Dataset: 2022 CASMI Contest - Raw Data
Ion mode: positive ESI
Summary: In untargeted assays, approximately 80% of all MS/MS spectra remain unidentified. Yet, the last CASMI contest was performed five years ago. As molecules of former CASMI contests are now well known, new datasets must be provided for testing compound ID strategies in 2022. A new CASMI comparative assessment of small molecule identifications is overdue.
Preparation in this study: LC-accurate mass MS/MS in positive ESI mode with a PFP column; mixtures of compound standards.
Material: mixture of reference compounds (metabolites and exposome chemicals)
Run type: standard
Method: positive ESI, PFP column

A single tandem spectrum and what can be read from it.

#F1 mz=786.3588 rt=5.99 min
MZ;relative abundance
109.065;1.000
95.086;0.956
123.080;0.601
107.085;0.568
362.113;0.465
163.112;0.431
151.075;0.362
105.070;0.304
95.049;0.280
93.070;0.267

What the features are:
F1 (786.3588): Neutral formula C43H51N3O11 ([M+H]+); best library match Rifaximin, SMILES COC1C=COC2(C)Oc3c(C)c(O)c4c(O)c(c5c(nc6cc(C)ccn65)c4c3C2=O)NC(=O)C(C)=CC=CC(C)C(O)C(C)C(O)C(C)C(OC(C)=O)C1C. Stereochemistry is not determined.
Annotated peaks: m/z 362.113 C20H16N3O4+ | m/z 163.112 C11H15O+ | m/z 151.075 C9H11O2+ | m/z 123.080 C8H11O+ | m/z 109.065 C7H9O+ | m/z 107.085 C8H11+ | m/z 105.070 C8H9+ | m/z 95.086 C7H11+ | m/z 95.049 C6H7O+ | m/z 93.070 C7H9+
